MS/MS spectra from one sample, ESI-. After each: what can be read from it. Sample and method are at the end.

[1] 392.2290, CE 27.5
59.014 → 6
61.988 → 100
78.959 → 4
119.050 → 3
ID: The ion is best explained as C18H34NO8-.

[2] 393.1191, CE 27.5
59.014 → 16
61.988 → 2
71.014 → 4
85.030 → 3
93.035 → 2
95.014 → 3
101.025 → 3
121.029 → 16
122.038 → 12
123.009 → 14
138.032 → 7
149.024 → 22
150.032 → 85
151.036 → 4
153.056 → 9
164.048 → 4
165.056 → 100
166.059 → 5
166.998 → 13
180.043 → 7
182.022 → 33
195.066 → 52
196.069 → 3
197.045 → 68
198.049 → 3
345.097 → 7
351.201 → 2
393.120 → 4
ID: Assigned ions: 197.045 C9H9O5-, 195.066 C10H11O4-, 165.056 C9H9O3-, 149.024 C8H5O3-, 121.029 C7H5O2-, 93.035 C6H5O-. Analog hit: methyl 4-[1,3-dihydroxy-1-(4-hydroxy-3-methoxyphenyl)propan-2-yl]oxy-3-methoxybenzoate | COC(=O)c1ccc(OC(CO)C(O)c2ccc(O)c(OC)c2)c(OC)c1 | [M-H]- | delta +15.9949 | +O. Formula C19H22O9, [M-H]-. Most simply an extra oxygen (hydroxylated or oxidized form), position undetermined. The formula is firmer than the structure. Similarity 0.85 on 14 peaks.

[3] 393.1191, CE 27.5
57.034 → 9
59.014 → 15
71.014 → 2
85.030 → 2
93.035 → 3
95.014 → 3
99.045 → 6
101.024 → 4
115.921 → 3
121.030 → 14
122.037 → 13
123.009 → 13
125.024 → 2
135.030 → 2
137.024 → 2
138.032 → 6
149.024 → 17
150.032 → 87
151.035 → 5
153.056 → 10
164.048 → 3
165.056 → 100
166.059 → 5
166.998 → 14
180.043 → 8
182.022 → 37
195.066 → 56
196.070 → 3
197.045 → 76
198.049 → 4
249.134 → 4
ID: Assigned ions: 197.045 C9H9O5-, 195.066 C10H11O4-, 165.056 C9H9O3-, 149.024 C8H5O3-. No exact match. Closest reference: methyl 4-[1,3-dihydroxy-1-(4-hydroxy-3-methoxyphenyl)propan-2-yl]oxy-3-methoxybenzoate, COC(=O)c1ccc(OC(CO)C(O)c2ccc(O)c(OC)c2)c(OC)c1 ([M-H]- 377.1242), shifted by +15.9949 (+O). Formula C19H22O9, [M-H]-. Probably an extra oxygen (hydroxylated or oxidized form); the site is not known. Treat the relationship as a lead only. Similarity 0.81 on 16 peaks.

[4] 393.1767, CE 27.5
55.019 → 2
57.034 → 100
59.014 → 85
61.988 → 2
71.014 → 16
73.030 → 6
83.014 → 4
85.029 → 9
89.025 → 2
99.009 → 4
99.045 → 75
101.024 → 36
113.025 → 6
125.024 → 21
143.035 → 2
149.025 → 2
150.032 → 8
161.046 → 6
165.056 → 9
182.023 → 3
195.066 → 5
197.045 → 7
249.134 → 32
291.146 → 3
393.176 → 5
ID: Assigned ions: 101.024 C4H5O3-, 99.045 C5H7O2-, 59.014 C2H3O2-, 57.034 C3H5O-. Composition C17H29O10-; not identified further. Class: Saccharolipids.

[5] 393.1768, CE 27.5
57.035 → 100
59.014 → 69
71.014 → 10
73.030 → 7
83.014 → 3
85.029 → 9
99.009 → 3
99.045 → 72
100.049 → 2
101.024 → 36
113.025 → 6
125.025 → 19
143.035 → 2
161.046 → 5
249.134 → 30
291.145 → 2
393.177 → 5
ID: Assigned ions: 249.134 C11H21O6-, 125.025 C6H5O3-, 101.024 C4H5O3-, 99.045 C5H7O2-, 59.014 C2H3O2-, 57.035 C3H5O-. Composition C17H29O10-; not identified further. Class: Saccharolipids.

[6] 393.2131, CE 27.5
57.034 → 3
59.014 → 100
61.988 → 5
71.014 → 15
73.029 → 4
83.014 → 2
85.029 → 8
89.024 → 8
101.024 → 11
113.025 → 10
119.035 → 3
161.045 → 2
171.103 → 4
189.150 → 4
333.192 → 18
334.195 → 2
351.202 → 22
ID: Fragment formulas: 333.192 C16H29O7-, 113.025 C5H5O3-, 101.024 C4H5O3-, 89.024 C3H5O3-, 71.014 C3H3O2-, 59.014 C2H3O2-. Composition C18H33O9-; not identified further. Class: Fatty Acyls.

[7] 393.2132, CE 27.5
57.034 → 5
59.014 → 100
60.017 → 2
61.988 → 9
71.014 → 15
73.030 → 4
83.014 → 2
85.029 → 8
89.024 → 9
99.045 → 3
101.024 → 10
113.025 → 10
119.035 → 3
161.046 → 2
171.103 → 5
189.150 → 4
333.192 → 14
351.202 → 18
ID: Fragment formulas: 351.202 C16H31O8-, 71.014 C3H3O2-, 59.014 C2H3O2-. Composition C18H33O9-; not identified further. Class: Fatty Acyls.

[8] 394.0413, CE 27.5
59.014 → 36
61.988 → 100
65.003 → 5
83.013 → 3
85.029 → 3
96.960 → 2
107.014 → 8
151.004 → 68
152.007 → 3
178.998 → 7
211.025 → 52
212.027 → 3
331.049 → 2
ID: Assigned ions: 211.025 C9H7O6-, 65.003 C4HO-, 59.014 C2H3O2-. Level 4: C16H12NO11-.

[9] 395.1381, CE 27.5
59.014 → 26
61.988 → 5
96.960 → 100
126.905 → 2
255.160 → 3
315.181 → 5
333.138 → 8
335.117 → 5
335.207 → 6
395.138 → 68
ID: Main product ions: 96.960 HO4S-, 59.014 C2H3O2-. Formula only (level 4): ion C16H27O9S-; adduct uncertain.

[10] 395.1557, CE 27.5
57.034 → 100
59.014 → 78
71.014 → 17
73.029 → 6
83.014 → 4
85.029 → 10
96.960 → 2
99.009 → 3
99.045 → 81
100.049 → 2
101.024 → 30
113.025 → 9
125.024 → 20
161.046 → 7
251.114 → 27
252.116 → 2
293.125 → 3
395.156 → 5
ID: Fragments: 99.045 C5H7O2-, 59.014 C2H3O2-, 57.034 C3H5O-. Composition C16H27O11-; not identified further.

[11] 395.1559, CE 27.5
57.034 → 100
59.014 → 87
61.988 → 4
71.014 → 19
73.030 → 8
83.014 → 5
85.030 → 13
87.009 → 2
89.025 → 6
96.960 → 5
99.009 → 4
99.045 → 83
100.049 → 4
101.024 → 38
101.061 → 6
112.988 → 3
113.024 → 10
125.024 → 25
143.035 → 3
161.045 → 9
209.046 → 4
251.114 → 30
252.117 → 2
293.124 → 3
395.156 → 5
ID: Fragment formulas: 59.014 C2H3O2-, 57.034 C3H5O-. Composition C16H27O11-; not identified further.

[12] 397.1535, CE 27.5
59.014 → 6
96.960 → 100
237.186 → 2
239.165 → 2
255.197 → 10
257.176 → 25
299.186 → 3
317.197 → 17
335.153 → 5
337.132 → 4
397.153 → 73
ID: Peaks explained: 257.176 C14H25O4-, 255.197 C15H27O3-, 96.960 HO4S-, 59.014 C2H3O2-. Ion C16H29O9S-, likely [M-H]- of C16H30O9S; structure open.

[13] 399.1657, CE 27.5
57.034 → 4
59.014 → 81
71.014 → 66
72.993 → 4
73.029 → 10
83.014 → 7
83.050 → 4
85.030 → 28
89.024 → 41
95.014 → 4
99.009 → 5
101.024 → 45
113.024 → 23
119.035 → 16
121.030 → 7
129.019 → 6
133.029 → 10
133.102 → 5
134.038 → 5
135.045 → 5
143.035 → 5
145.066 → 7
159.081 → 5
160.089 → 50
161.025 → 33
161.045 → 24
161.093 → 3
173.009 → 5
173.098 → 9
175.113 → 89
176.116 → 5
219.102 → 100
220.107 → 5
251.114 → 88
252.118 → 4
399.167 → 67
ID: Fragment formulas: 251.114 C10H19O7-, 219.102 C13H15O3-, 175.113 C12H15O-. Ion C19H27O9-, likely [M-H]- of C19H28O9; structure open.
Chance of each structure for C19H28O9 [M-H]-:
Hexose +, CC1=CC(=O)CC(C)(C)C1(O)C=CC(=O)COC1OC(CO)C(O)C(O)C1O (0.10)
not listed (0.90)

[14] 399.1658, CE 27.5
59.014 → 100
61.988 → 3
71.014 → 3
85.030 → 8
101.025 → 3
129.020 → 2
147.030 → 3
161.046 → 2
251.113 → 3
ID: Fragments: 85.030 C4H5O2-, 59.014 C2H3O2-. Composition C19H27O9-; not identified further.

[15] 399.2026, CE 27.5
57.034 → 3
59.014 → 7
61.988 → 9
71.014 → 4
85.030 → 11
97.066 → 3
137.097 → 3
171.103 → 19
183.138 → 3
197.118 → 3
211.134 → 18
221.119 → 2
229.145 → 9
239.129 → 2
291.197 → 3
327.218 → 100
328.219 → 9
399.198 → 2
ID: Main product ions: 327.218 C18H31O5-, 171.103 C9H15O3-. Composition C20H31O8-; not identified further.

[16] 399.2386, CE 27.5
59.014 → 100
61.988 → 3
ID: Composition C21H35O7-; not identified further.

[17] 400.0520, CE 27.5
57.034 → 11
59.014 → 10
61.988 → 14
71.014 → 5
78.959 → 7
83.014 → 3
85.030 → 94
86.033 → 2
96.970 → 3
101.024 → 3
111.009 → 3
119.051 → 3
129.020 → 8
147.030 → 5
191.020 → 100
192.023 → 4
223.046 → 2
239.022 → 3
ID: Peaks explained: 191.020 C6H7O7-, 129.020 C5H5O4-, 85.030 C4H5O2-, 71.014 C3H3O2-, 59.014 C2H3O2-, 57.034 C3H5O-. Formula only (level 4): ion C15H14NO12-; adduct uncertain.

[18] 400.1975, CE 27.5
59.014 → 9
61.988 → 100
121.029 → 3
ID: Composition C19H30NO8-; not identified further.

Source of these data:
Species named by the depositors: Begonia cucullata
Mass spectrometer: Q Exactive
Study: Reference metabolome of Begonia cucullata, several tissues, redundant spectra removed
